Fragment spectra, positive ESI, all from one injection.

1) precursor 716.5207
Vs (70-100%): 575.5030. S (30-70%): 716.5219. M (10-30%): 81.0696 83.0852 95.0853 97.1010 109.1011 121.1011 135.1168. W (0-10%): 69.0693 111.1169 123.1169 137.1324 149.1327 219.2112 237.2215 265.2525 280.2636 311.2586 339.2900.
phosphatidylethanolamine; PE 34:2; C39H74NO8P; [M+H]+. Retention 1144 s.
Peak assignments: 69.0693 = C5H9+; 81.0696 = C6H9+; 83.0852 = C6H11+; 95.0853 = C7H11+; 97.1010 = C7H13+; 109.1011 = C8H13+; 111.1169 = C8H15+; 121.1011 = C9H13+; 123.1169 = C9H15+; 135.1168 = C10H15+; 137.1324 = C10H17+; 149.1327 = C11H17+; 219.2112 = C16H27+; 237.2215 = C16H29O+; 265.2525 = C18H33O+; 280.2636 = C18H34NO+; 311.2586 = C19H35O3+; 339.2900 = C21H39O3+; 575.5030 = C37H67O4+; 716.5219 = C39H75NO8P+ (precursor)

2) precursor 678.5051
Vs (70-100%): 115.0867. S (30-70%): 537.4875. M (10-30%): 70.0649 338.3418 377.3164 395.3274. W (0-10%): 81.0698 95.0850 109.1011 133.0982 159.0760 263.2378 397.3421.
phosphatidylethanolamine; PE 31:0; C36H72NO8P; [M+H]+. Retention 1146 s.
Peak assignments: 70.0649 = C4H8N+; 81.0698 = C6H9+; 95.0850 = C7H11+; 109.1011 = C8H13+; 263.2378 = C18H31O+; 338.3418 = C22H44NO+; 377.3164 = C21H46O3P+; 395.3274 = C21H48O4P+; 537.4875 = C34H65O4+

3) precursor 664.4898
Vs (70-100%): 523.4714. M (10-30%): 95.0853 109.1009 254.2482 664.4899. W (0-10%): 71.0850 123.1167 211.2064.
Lipid: PE 30:0 (C35H70NO8P, [M+H]+). Retention 1120 s.
Peak assignments: 71.0850 = C5H11+; 95.0853 = C7H11+; 109.1009 = C8H13+; 123.1167 = C9H15+; 211.2064 = C14H27O+; 254.2482 = C16H32NO+; 523.4714 = C33H63O4+; 664.4899 = C35H71NO8P+ (precursor)

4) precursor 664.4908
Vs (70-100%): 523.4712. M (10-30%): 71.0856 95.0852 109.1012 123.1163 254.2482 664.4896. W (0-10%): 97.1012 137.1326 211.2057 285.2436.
PE 30:0, C35H70NO8P, [M+H]+; phosphatidylethanolamine by its class-specific fragments. Retention 1105 s.
Peak assignments: 71.0856 = C5H11+; 95.0852 = C7H11+; 97.1012 = C7H13+; 109.1012 = C8H13+; 123.1163 = C9H15+; 137.1326 = C10H17+; 211.2057 = C14H27O+; 254.2482 = C16H32NO+; 523.4712 = C33H63O4+; 664.4896 = C35H71NO8P+ (precursor)

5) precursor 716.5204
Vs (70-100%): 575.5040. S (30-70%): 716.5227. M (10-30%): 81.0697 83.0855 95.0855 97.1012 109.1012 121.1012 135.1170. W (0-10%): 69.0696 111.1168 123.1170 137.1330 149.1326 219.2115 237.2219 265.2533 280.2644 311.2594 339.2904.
Fragments are those of a phosphatidylethanolamine. Mass fits PE 34:2, C39H74NO8P, as [M+H]+. Retention 1147 s.
Peak assignments: 69.0696 = C5H9+; 81.0697 = C6H9+; 83.0855 = C6H11+; 95.0855 = C7H11+; 97.1012 = C7H13+; 109.1012 = C8H13+; 111.1168 = C8H15+; 121.1012 = C9H13+; 123.1170 = C9H15+; 135.1170 = C10H15+; 137.1330 = C10H17+; 149.1326 = C11H17+; 219.2115 = C16H27+; 237.2219 = C16H29O+; 265.2533 = C18H33O+; 280.2644 = C18H34NO+; 339.2904 = C21H39O3+; 575.5040 = C37H67O4+; 716.5227 = C39H75NO8P+ (precursor)

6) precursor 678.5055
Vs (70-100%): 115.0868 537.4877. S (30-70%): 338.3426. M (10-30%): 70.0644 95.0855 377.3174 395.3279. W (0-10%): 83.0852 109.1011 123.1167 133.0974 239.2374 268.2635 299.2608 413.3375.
Level 3: PE 31:0 | C36H72NO8P | [M+H]+. Retention 1148 s.
Peak assignments: 70.0644 = C4H8N+; 83.0852 = C6H11+; 95.0855 = C7H11+; 109.1011 = C8H13+; 123.1167 = C9H15+; 239.2374 = C16H31O+; 268.2635 = C17H34NO+; 338.3426 = C22H44NO+; 377.3174 = C21H46O3P+; 395.3279 = C21H48O4P+; 537.4877 = C34H65O4+

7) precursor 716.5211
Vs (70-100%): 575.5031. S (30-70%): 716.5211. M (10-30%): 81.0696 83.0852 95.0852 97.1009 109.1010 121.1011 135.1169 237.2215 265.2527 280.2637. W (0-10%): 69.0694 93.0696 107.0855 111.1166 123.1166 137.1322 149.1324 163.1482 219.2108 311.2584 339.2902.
Lipid: PE 34:2 (C39H74NO8P, [M+H]+). Retention 1130 s.
Peak assignments: 69.0694 = C5H9+; 81.0696 = C6H9+; 83.0852 = C6H11+; 93.0696 = C7H9+; 95.0852 = C7H11+; 97.1009 = C7H13+; 107.0855 = C8H11+; 109.1010 = C8H13+; 111.1166 = C8H15+; 121.1011 = C9H13+; 123.1166 = C9H15+; 135.1169 = C10H15+; 137.1322 = C10H17+; 149.1324 = C11H17+; 163.1482 = C12H19+; 219.2108 = C16H27+; 237.2215 = C16H29O+; 265.2527 = C18H33O+; 280.2637 = C18H34NO+; 311.2584 = C19H35O3+; 339.2902 = C21H39O3+; 575.5031 = C37H67O4+; 716.5211 = C39H75NO8P+ (precursor)

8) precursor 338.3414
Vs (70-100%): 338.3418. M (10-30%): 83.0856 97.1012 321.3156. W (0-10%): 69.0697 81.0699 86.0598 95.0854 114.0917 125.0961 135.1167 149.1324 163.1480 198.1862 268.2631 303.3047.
[M+H]+ of C22H43NO. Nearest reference: FA 22:1 amide; the fit is partial. The chain is known only by its carbons and double bonds. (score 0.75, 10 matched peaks) May be an in-source fragment of scan 2. Retention 1144 s.
Peak assignments: 69.0697 = C5H9+; 81.0699 = C6H9+; 83.0856 = C6H11+; 95.0854 = C7H11+; 97.1012 = C7H13+; 114.0917 = C6H12NO+; 135.1167 = C10H15+; 149.1324 = C11H17+; 303.3047 = C22H39+; 321.3156 = C22H41O+; 338.3418 = C22H44NO+ (precursor)

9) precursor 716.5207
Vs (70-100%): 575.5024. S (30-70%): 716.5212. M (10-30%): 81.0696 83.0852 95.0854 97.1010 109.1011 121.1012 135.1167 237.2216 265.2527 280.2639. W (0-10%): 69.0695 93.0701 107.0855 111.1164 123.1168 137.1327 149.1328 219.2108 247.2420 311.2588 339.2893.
phosphatidylethanolamine; PE 34:2; C39H74NO8P; [M+H]+. Retention 1114 s.
Peak assignments: 69.0695 = C5H9+; 81.0696 = C6H9+; 83.0852 = C6H11+; 93.0701 = C7H9+; 95.0854 = C7H11+; 97.1010 = C7H13+; 107.0855 = C8H11+; 109.1011 = C8H13+; 111.1164 = C8H15+; 121.1012 = C9H13+; 123.1168 = C9H15+; 135.1167 = C10H15+; 137.1327 = C10H17+; 149.1328 = C11H17+; 219.2108 = C16H27+; 237.2216 = C16H29O+; 247.2420 = C18H31+; 265.2527 = C18H33O+; 280.2639 = C18H34NO+; 311.2588 = C19H35O3+; 339.2893 = C21H39O3+; 575.5024 = C37H67O4+; 716.5212 = C39H75NO8P+ (precursor)

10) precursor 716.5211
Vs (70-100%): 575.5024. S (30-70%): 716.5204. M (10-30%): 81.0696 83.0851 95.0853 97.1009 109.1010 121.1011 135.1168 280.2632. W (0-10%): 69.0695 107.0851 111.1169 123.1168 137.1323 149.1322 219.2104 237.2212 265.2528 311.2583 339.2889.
Level 3: PE 34:2 | C39H74NO8P | [M+H]+. Retention 1131 s.
Peak assignments: 69.0695 = C5H9+; 81.0696 = C6H9+; 83.0851 = C6H11+; 95.0853 = C7H11+; 97.1009 = C7H13+; 107.0851 = C8H11+; 109.1010 = C8H13+; 111.1169 = C8H15+; 121.1011 = C9H13+; 123.1168 = C9H15+; 135.1168 = C10H15+; 137.1323 = C10H17+; 149.1322 = C11H17+; 219.2104 = C16H27+; 237.2212 = C16H29O+; 265.2528 = C18H33O+; 280.2632 = C18H34NO+; 311.2583 = C19H35O3+; 339.2889 = C21H39O3+; 575.5024 = C37H67O4+; 716.5204 = C39H75NO8P+ (precursor)

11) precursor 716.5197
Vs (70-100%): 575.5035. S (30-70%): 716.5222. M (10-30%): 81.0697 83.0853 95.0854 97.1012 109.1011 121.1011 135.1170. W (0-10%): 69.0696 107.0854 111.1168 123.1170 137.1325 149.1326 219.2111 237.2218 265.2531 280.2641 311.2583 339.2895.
Lipid: PE 34:2 (C39H74NO8P, [M+H]+). Retention 1146 s.
Peak assignments: 69.0696 = C5H9+; 81.0697 = C6H9+; 83.0853 = C6H11+; 95.0854 = C7H11+; 97.1012 = C7H13+; 107.0854 = C8H11+; 109.1011 = C8H13+; 111.1168 = C8H15+; 121.1011 = C9H13+; 123.1170 = C9H15+; 135.1170 = C10H15+; 137.1325 = C10H17+; 149.1326 = C11H17+; 219.2111 = C16H27+; 237.2218 = C16H29O+; 265.2531 = C18H33O+; 280.2641 = C18H34NO+; 311.2583 = C19H35O3+; 339.2895 = C21H39O3+; 575.5035 = C37H67O4+; 716.5222 = C39H75NO8P+ (precursor)

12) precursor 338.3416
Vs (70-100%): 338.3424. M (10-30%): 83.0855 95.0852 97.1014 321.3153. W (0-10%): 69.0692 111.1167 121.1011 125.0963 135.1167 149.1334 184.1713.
Composition C22H44NO+; not identified further. Retention 1158 s.
Peak assignments: 69.0692 = C5H9+; 83.0855 = C6H11+; 95.0852 = C7H11+; 97.1014 = C7H13+; 111.1167 = C8H15+; 121.1011 = C9H13+; 125.0963 = C8H13O+; 135.1167 = C10H15+; 149.1334 = C11H17+; 321.3153 = C22H41O+; 338.3424 = C22H44NO+ (precursor)

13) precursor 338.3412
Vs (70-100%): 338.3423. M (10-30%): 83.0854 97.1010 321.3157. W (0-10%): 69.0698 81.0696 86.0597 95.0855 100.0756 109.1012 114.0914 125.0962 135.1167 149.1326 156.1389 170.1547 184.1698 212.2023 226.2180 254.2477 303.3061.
Level 3: C22H43NO | [M+H]+ | FA 22:1 amide or isomer. The chain is known only by its carbons and double bonds. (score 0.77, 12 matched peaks). Retention 1146 s.
Peak assignments: 69.0698 = C5H9+; 81.0696 = C6H9+; 83.0854 = C6H11+; 95.0855 = C7H11+; 97.1010 = C7H13+; 100.0756 = C5H10NO+; 109.1012 = C8H13+; 114.0914 = C6H12NO+; 135.1167 = C10H15+; 149.1326 = C11H17+; 321.3157 = C22H41O+; 338.3423 = C22H44NO+ (precursor)

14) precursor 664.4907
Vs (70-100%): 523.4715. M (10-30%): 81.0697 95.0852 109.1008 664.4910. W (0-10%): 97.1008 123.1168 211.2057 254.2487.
PE 30:0, C35H70NO8P, [M+H]+; phosphatidylethanolamine by its class-specific fragments. Retention 1104 s.
Peak assignments: 81.0697 = C6H9+; 95.0852 = C7H11+; 97.1008 = C7H13+; 109.1008 = C8H13+; 123.1168 = C9H15+; 211.2057 = C14H27O+; 254.2487 = C16H32NO+; 523.4715 = C33H63O4+; 664.4910 = C35H71NO8P+ (precursor)

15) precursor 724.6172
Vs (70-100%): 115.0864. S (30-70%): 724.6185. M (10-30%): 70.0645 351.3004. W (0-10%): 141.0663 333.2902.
Unassigned. Retention 1142 s.

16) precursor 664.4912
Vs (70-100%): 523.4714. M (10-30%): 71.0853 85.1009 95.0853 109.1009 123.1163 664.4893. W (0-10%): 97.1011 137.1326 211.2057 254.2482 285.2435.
Fragments are those of a phosphatidylethanolamine. Mass fits PE 30:0, C35H70NO8P, as [M+H]+. Only the total of carbons and double bonds is known. Retention 1106 s.
Peak assignments: 71.0853 = C5H11+; 85.1009 = C6H13+; 95.0853 = C7H11+; 97.1011 = C7H13+; 109.1009 = C8H13+; 123.1163 = C9H15+; 137.1326 = C10H17+; 211.2057 = C14H27O+; 254.2482 = C16H32NO+; 285.2435 = C17H33O3+; 523.4714 = C33H63O4+; 664.4893 = C35H71NO8P+ (precursor)

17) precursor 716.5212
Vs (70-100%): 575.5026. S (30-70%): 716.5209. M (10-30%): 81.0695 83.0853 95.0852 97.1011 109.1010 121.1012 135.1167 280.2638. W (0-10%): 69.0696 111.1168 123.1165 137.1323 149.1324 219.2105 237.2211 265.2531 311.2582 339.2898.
Fragments are those of a phosphatidylethanolamine. Mass fits PE 34:2, C39H74NO8P, as [M+H]+. Sum composition; the individual chains are not resolved. Retention 1133 s.
Peak assignments: 69.0696 = C5H9+; 81.0695 = C6H9+; 83.0853 = C6H11+; 95.0852 = C7H11+; 97.1011 = C7H13+; 109.1010 = C8H13+; 111.1168 = C8H15+; 121.1012 = C9H13+; 123.1165 = C9H15+; 135.1167 = C10H15+; 137.1323 = C10H17+; 149.1324 = C11H17+; 219.2105 = C16H27+; 237.2211 = C16H29O+; 265.2531 = C18H33O+; 280.2638 = C18H34NO+; 311.2582 = C19H35O3+; 339.2898 = C21H39O3+; 575.5026 = C37H67O4+; 716.5209 = C39H75NO8P+ (precursor)

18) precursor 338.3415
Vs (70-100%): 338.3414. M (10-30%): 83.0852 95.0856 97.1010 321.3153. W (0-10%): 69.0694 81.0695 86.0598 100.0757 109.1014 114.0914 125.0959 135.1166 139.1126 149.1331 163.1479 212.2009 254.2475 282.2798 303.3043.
Level 3: C22H43NO | [M+H]+ | FA 22:1 amide or isomer. The chain is known only by its carbons and double bonds. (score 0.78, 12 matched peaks). Retention 1131 s.
Peak assignments: 69.0694 = C5H9+; 81.0695 = C6H9+; 83.0852 = C6H11+; 95.0856 = C7H11+; 97.1010 = C7H13+; 100.0757 = C5H10NO+; 109.1014 = C8H13+; 114.0914 = C6H12NO+; 135.1166 = C10H15+; 149.1331 = C11H17+; 303.3043 = C22H39+; 321.3153 = C22H41O+; 338.3414 = C22H44NO+ (precursor)

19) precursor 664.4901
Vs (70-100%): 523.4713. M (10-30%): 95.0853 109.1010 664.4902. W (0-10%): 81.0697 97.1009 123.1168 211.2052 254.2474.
[M+H]+ of PE 30:0, C35H70NO8P (rule-based lipid annotation). Retention 1119 s.
Peak assignments: 81.0697 = C6H9+; 95.0853 = C7H11+; 97.1009 = C7H13+; 109.1010 = C8H13+; 123.1168 = C9H15+; 211.2052 = C14H27O+; 254.2474 = C16H32NO+; 523.4713 = C33H63O4+; 664.4902 = C35H71NO8P+ (precursor)

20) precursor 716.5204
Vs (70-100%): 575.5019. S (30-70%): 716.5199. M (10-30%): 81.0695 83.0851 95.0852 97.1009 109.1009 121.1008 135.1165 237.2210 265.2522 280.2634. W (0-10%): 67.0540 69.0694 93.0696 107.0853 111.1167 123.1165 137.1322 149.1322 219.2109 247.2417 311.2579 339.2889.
[M+H]+ of PE 34:2, C39H74NO8P (rule-based lipid annotation). Retention 1116 s.
Peak assignments: 67.0540 = C5H7+; 69.0694 = C5H9+; 81.0695 = C6H9+; 83.0851 = C6H11+; 93.0696 = C7H9+; 95.0852 = C7H11+; 97.1009 = C7H13+; 107.0853 = C8H11+; 109.1009 = C8H13+; 111.1167 = C8H15+; 121.1008 = C9H13+; 123.1165 = C9H15+; 135.1165 = C10H15+; 137.1322 = C10H17+; 149.1322 = C11H17+; 219.2109 = C16H27+; 237.2210 = C16H29O+; 247.2417 = C18H31+; 265.2522 = C18H33O+; 280.2634 = C18H34NO+; 311.2579 = C19H35O3+; 339.2889 = C21H39O3+; 575.5019 = C37H67O4+; 716.5199 = C39H75NO8P+ (precursor)

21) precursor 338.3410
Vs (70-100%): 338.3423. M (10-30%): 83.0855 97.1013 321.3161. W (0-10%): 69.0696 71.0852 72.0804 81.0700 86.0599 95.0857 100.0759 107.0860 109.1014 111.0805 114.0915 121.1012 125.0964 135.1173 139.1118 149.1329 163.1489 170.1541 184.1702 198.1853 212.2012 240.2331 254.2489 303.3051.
Tentative: FA 22:1 amide (C22H43NO, [M+H]+). Double-bond position and branching are not determined. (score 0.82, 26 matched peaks). Retention 1147 s.
Peak assignments: 69.0696 = C5H9+; 71.0852 = C5H11+; 81.0700 = C6H9+; 83.0855 = C6H11+; 86.0599 = C4H8NO+; 95.0857 = C7H11+; 97.1013 = C7H13+; 100.0759 = C5H10NO+; 107.0860 = C8H11+; 109.1014 = C8H13+; 111.0805 = C7H11O+; 114.0915 = C6H12NO+; 121.1012 = C9H13+; 125.0964 = C8H13O+; 135.1173 = C10H15+; 139.1118 = C9H15O+; 149.1329 = C11H17+; 163.1489 = C12H19+; 170.1541 = C10H20NO+; 184.1702 = C11H22NO+; 198.1853 = C12H24NO+; 212.2012 = C13H26NO+; 240.2331 = C15H30NO+; 303.3051 = C22H39+; 321.3161 = C22H41O+; 338.3423 = C22H44NO+ (precursor)

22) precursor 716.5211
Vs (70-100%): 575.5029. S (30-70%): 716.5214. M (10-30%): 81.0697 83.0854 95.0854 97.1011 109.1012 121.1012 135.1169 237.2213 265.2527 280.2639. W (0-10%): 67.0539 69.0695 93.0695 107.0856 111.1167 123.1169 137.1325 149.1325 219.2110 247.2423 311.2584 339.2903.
phosphatidylethanolamine; PE 34:2; C39H74NO8P; [M+H]+. Sum composition; the individual chains are not resolved. Retention 1117 s.
Peak assignments: 67.0539 = C5H7+; 69.0695 = C5H9+; 81.0697 = C6H9+; 83.0854 = C6H11+; 93.0695 = C7H9+; 95.0854 = C7H11+; 97.1011 = C7H13+; 107.0856 = C8H11+; 109.1012 = C8H13+; 111.1167 = C8H15+; 121.1012 = C9H13+; 123.1169 = C9H15+; 135.1169 = C10H15+; 137.1325 = C10H17+; 149.1325 = C11H17+; 219.2110 = C16H27+; 237.2213 = C16H29O+; 247.2423 = C18H31+; 265.2527 = C18H33O+; 280.2639 = C18H34NO+; 311.2584 = C19H35O3+; 339.2903 = C21H39O3+; 575.5029 = C37H67O4+; 716.5214 = C39H75NO8P+ (precursor)

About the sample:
Source: Vibrio
Acquired on: impact II
Study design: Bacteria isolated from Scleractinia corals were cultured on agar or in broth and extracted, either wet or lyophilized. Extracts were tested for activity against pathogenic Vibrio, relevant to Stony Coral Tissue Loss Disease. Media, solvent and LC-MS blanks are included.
This injection: extract: Wet; medium: agar; strain: MCA32
Study: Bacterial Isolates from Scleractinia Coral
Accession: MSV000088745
